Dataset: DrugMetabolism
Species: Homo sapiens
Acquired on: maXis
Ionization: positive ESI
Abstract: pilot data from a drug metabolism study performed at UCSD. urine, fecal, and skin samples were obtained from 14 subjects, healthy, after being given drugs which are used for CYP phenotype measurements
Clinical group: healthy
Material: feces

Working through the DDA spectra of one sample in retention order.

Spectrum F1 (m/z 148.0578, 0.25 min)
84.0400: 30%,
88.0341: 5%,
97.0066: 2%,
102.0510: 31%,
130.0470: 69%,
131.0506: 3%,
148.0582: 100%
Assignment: Ion formula C3H11NNaO4+; adduct and structure open. Another ion of the same compound would help confirm this.
Peak assignments: 148.0582 precursor | 130.0470 C3H9NNaO3+ (loss of H2O) | 84.0400 C2H7NNaO+ (loss of CH2O2 + H2O)

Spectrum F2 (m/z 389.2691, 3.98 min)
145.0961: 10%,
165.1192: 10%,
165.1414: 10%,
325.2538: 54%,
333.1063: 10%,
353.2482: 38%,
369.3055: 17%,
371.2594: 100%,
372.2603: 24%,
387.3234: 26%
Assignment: Ion formula C24H37O4+; adduct and structure open.
Structure candidates for C24H36O4 [M+H]+, most likely first: 0.10 3,12-Diketocholanic acid, CC(CCC(=O)O)C1CCC2C3CCC4CC(=O)CCC4(C)C3CC(=O)C12C | 0.06 7,12-Dioxo-5beta-cholan-24-oic acid, CC(CCC(=O)O)C1CCC2C3C(=O)CC4CCCCC4(C)C3CC(=O)C12C | 0.04 3alpha-Hydroxy-12-oxo-5beta-chol-8-en-24-oic Acid, CC(CCC(=O)O)C1CCC2C3=C(CC(=O)C21C)C1(C)CCC(O)CC1CC3 | 0.80 not listed
Peak assignments: 371.2594 C24H35O3+ (loss of H2O) | 353.2482 C24H33O2+ (loss of 2 H2O) | 325.2538 C23H33O+ (loss of CH2O2 + H2O)

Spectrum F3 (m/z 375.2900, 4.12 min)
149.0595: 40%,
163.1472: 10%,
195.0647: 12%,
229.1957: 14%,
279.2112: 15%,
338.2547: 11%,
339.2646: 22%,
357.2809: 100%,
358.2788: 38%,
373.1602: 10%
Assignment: Ion formula C24H39O3+; adduct and structure open.
Structure candidates for C24H38O3 [M+H]+, most likely first: 0.06 CC(CCC(=O)O)C1CCC2C3C(=O)CC4CCCCC4(C)C3CCC12C | 0.05 CC(CCC(=O)O)C1CCC2C3CCC4CCCCC4(C)C3CC(=O)C12C | 0.89 not listed
Peak assignments: 357.2809 C24H37O2+ (loss of H2O) | 339.2646 C24H35O+ (loss of 2 H2O) | 279.2112 C21H27+ (loss of C3H12O3) | 229.1957 C17H25+ (loss of C7H14O3) | 163.1472 C12H19+ | 149.0595 C9H9O2+

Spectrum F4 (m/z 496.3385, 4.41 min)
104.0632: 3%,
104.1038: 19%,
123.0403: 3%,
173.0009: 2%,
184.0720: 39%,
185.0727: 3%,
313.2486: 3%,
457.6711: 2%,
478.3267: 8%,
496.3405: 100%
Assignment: Ion formula C24H51NO7P+; adduct and structure open.
Peak assignments: 496.3405 precursor | 478.3267 C24H49NO6P+ (loss of H2O) | 313.2486 C22H33O+ (loss of C2H18NO6P) | 184.0720 C5H15NO4P+

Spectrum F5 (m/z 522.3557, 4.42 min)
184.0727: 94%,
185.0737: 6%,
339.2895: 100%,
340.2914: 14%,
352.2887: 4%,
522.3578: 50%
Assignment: Ion formula C26H53NO7P+; adduct and structure open. Likely class: Glycerophospholipids.
Peak assignments: 522.3578 precursor | 339.2895 C21H39O3+ (loss of C5H14NO4P) | 184.0727 C5H15NO4P+

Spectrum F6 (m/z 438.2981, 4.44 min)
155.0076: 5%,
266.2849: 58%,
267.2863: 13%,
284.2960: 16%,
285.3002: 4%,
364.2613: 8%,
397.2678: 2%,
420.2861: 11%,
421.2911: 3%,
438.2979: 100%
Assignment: Level 3: C21H44NO6P | [M+H]+ | LPE O-16:1 or isomer.
Peak assignments: 438.2979 precursor | 420.2861 C21H43NO5P+ (loss of H2O) | 364.2613 C18H39NO4P+ (loss of C3H6O2) | 284.2960 C18H38NO+ (loss of C3H7O5P) | 266.2849 C18H36N+ (loss of C3H9O6P)

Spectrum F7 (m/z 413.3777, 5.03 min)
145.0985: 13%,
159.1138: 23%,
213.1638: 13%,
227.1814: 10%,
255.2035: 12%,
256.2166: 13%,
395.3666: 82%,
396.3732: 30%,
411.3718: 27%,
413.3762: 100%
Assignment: Ion formula C29H49O+; adduct and structure open.
Peak assignments: 413.3762 precursor | 395.3666 C29H47+ (loss of H2O) | 213.1638 C16H21+

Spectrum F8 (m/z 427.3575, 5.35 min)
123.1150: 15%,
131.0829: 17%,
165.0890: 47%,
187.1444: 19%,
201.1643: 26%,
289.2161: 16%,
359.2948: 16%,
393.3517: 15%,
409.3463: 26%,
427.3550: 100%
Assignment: Ion formula probably C29H47O2+.
Peak assignments: 427.3550 precursor | 409.3463 C29H45O+ (loss of H2O) | 359.2948 C24H39O2+ (loss of C5H8) | 289.2161 C19H29O2+ (loss of C10H18) | 201.1643 C15H21+ | 165.0890 C10H13O2+ | 123.1150 C9H15+

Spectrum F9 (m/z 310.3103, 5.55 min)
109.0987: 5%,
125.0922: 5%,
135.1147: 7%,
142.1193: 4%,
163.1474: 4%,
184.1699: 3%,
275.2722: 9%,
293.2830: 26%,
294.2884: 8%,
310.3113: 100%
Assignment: Ion formula probably C20H40NO+.
Peak assignments: 310.3113 precursor | 293.2830 C20H37O+ (loss of NH3) | 275.2722 C20H35+ (loss of H2O + NH3) | 184.1699 C11H22NO+ (loss of C9H18) | 163.1474 C12H19+ (loss of C8H21NO) | 135.1147 C10H15+ (loss of C10H25NO)

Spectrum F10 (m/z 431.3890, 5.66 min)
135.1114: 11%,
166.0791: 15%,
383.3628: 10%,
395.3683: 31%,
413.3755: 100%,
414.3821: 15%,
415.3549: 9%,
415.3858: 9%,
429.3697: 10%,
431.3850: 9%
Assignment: Ion formula probably C29H51O2+.
Peak assignments: 431.3850 precursor | 415.3549 C28H47O2+ (loss of CH4) | 413.3755 C29H49O+ (loss of H2O) | 395.3683 C29H47+ (loss of 2 H2O) | 383.3628 C28H47+ (loss of CH4O2)

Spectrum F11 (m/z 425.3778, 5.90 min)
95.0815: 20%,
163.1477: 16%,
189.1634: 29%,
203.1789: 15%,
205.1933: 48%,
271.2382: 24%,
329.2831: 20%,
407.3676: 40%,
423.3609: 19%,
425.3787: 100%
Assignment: Ion formula C30H49O+; adduct and structure open.
Peak assignments: 425.3787 precursor | 407.3676 C30H47+ (loss of H2O) | 329.2831 C23H37O+ (loss of C7H12) | 271.2382 C20H31+ (loss of C10H18O) | 205.1933 C15H25+ | 203.1789 C15H23+ | 189.1634 C14H21+ | 163.1477 C12H19+

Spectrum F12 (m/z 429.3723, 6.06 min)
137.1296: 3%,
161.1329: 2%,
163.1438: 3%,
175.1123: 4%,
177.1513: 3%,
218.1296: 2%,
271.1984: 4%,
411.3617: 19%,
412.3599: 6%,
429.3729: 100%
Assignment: Ion formula C29H49O2+; adduct and structure open.
Peak assignments: 411.3617 C29H47O+ (loss of H2O) | 175.1123 C12H15O+ | 161.1329 C12H17+

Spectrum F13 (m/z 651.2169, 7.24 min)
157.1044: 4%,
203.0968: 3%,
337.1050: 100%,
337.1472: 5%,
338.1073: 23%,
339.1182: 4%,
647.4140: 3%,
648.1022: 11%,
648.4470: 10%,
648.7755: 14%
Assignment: Ion formula C36H36NaO10+; adduct and structure open.

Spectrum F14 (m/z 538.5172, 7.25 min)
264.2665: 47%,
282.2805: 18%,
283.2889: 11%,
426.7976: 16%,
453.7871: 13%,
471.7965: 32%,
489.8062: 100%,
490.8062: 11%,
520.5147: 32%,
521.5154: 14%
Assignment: ceramide; Cer 18:1;O2/16:0; C34H67NO3; [M+H]+. Double-bond positions are not determined.
Peak assignments: 282.2805 C18H36NO+ | 264.2665 C18H34N+
